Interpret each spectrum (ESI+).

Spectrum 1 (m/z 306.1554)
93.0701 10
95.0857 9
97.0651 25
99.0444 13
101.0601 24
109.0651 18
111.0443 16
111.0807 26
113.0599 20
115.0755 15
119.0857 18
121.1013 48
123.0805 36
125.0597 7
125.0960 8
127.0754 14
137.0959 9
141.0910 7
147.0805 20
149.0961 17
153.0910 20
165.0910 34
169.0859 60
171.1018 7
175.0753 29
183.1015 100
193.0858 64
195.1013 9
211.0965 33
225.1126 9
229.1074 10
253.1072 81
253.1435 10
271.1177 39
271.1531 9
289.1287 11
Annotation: Likely formula C13H20O7 ([M+NH4]+, ion C13H24NO7+). (p = 0.99). It comes off at 3.8 min.

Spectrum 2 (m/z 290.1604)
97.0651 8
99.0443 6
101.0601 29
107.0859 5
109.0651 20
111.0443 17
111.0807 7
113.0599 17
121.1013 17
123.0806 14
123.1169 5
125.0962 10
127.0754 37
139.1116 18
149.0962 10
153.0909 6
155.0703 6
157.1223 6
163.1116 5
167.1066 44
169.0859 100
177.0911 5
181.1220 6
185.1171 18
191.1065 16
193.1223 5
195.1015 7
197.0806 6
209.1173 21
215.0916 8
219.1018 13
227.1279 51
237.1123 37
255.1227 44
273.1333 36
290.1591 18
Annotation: Likely formula C13H20O6 ([M+NH4]+, ion C13H24NO6+). (p = 0.99). It comes off at 3.8 min.

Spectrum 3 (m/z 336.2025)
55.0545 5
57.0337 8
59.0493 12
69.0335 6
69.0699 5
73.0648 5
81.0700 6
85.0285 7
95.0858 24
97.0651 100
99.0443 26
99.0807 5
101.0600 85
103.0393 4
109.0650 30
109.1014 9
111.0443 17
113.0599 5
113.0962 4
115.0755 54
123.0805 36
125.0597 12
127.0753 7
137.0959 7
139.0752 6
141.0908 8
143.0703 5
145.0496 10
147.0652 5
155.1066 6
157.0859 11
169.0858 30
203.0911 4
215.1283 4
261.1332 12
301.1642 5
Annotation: Likely formula C15H26O7 ([M+NH4]+, ion C15H30NO7+). (p = 0.89). It comes off at 3.8 min.

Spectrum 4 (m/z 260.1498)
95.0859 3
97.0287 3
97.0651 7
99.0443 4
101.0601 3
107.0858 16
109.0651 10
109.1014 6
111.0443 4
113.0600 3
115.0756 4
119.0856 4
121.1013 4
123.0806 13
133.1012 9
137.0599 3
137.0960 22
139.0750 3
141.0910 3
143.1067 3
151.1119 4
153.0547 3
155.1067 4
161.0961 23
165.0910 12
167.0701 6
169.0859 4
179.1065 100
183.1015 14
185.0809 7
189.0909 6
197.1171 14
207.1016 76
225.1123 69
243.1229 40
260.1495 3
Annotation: Likely formula C12H18O5 ([M+NH4]+, ion C12H22NO5+). (p = 0.93). It comes off at 3.8 min.

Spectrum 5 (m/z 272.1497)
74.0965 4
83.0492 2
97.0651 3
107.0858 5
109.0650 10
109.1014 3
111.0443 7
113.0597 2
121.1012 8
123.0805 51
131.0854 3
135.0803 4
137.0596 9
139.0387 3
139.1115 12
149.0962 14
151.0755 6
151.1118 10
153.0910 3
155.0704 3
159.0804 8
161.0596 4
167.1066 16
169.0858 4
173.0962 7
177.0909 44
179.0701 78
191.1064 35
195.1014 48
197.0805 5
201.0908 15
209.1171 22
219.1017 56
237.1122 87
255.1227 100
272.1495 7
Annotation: Ion formula C13H22NO5+; adduct and structure open. (p = 1.00). It comes off at 3.8 min.

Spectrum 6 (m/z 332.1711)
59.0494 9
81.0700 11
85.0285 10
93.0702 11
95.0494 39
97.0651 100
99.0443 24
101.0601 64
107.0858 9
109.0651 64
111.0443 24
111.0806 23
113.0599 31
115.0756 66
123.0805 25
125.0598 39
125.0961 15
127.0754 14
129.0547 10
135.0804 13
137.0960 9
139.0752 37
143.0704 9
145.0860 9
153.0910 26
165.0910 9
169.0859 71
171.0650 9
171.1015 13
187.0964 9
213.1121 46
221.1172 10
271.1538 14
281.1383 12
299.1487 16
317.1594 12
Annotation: Ion formula C15H26NO7+; adduct and structure open. (p = 0.97). It comes off at 3.9 min.

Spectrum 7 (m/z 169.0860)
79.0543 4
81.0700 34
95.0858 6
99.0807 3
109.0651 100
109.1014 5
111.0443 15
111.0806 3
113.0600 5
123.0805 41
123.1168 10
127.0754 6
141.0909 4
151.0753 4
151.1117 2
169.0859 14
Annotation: Ion formula C9H13O3+; adduct and structure open. (p = 1.00). It comes off at 3.9 min.

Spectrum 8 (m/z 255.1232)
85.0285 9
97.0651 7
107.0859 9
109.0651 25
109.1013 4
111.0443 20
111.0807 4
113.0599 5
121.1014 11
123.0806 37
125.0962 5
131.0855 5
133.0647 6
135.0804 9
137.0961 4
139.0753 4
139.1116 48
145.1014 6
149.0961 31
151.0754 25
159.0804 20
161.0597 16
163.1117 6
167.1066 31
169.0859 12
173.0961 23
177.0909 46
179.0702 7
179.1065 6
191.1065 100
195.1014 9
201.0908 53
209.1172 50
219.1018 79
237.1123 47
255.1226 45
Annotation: Ion formula C13H19O5+; adduct and structure open. (p = 1.00). It comes off at 3.9 min.

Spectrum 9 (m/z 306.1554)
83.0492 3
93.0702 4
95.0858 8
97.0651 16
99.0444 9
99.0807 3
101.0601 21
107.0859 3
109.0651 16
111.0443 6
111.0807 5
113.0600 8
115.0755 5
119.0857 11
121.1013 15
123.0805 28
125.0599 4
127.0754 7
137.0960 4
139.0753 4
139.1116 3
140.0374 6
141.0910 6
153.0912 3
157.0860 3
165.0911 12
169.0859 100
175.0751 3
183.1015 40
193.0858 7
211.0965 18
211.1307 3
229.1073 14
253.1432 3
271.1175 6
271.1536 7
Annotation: Likely formula C13H20O7 ([M+NH4]+, ion C13H24NO7+). (p = 0.99). It comes off at 3.9 min.

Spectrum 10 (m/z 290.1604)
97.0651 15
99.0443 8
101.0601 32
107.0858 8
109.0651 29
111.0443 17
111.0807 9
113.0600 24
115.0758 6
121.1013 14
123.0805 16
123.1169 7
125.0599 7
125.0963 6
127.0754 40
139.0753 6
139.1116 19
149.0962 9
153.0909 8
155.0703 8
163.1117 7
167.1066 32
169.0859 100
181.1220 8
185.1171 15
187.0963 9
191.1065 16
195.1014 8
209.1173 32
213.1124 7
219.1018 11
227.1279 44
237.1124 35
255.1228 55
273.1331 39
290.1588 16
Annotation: Ion formula C13H24NO6+; adduct and structure open. (p = 0.98). It comes off at 3.9 min.

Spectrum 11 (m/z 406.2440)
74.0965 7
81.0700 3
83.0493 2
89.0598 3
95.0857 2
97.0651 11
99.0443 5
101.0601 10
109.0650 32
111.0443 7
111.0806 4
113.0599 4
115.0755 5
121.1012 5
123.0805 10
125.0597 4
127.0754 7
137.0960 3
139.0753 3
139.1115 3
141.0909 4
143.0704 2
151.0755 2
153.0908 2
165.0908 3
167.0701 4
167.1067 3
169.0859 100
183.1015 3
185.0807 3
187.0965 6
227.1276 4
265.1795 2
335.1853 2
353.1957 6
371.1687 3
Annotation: Likely formula C19H32O8 ([M+NH4]+, ion C19H36NO8+). (p = 0.98). It comes off at 3.9 min.

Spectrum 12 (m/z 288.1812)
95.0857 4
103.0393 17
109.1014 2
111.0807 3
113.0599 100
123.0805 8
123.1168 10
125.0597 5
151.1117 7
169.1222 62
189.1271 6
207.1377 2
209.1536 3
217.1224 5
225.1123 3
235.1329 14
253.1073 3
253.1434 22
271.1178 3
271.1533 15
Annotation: Likely formula C14H22O5 ([M+NH4]+, ion C14H26NO5+). (p = 0.98). It comes off at 3.9 min.

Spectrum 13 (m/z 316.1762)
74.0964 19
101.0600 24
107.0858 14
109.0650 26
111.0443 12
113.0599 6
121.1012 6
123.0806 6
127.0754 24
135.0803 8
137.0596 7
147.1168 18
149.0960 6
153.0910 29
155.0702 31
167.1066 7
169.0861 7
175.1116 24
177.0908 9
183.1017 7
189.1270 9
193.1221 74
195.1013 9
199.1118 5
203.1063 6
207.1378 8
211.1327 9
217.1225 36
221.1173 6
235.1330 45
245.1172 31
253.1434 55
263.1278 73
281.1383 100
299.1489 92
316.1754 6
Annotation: Ion formula C15H26NO6+; adduct and structure open. (p = 1.00). It comes off at 3.9 min.

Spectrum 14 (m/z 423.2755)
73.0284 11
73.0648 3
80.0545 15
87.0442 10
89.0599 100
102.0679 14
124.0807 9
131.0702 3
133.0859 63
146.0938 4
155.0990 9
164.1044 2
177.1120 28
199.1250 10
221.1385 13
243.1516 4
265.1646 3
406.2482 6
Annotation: No annotation. It comes off at 3.9 min.

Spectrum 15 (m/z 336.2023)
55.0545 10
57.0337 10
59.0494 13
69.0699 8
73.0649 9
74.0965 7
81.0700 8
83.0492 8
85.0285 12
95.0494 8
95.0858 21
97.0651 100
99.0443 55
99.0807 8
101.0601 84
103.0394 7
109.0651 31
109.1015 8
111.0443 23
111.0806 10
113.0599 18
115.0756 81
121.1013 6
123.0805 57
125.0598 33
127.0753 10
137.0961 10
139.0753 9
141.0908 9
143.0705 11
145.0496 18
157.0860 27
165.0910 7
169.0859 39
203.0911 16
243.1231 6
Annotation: Ion formula C15H30NO7+; adduct and structure open. (p = 0.98). It comes off at 3.9 min.

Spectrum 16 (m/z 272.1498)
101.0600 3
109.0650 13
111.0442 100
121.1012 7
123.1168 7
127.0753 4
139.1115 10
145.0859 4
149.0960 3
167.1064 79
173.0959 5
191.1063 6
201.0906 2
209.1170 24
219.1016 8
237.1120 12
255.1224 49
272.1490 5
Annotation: Likely formula C13H18O5 ([M+NH4]+, ion C13H22NO5+). (p = 0.98). It comes off at 4.0 min.

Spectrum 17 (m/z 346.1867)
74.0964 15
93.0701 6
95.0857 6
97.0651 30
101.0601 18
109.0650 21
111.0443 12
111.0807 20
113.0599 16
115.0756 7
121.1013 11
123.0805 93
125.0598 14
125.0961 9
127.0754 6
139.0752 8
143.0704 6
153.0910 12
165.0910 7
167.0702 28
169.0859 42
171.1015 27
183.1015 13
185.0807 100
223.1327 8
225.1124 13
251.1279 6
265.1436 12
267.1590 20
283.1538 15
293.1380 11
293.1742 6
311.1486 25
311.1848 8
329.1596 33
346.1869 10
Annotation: Ion formula C16H28NO7+; adduct and structure open. (p = 0.99). It comes off at 4.0 min.

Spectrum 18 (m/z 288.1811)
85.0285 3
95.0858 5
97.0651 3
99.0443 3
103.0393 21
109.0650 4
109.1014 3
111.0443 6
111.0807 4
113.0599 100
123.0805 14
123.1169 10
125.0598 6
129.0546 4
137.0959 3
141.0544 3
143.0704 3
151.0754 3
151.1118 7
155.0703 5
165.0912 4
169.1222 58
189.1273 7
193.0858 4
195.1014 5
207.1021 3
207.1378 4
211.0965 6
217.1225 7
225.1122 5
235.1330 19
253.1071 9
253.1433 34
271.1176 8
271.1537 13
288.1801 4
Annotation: Ion formula C14H26NO5+; adduct and structure open. (p = 1.00). It comes off at 4.0 min.

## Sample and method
Organism listed for the study: Cyanobacteria
Mass spectrometer: Q Exactive
Preparation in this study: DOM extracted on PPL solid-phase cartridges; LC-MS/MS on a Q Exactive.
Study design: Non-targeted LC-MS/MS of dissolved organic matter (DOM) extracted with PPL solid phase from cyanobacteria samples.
Extract: PPL solid phase extraction
Material: dissolved organic matter PPL extract
Study: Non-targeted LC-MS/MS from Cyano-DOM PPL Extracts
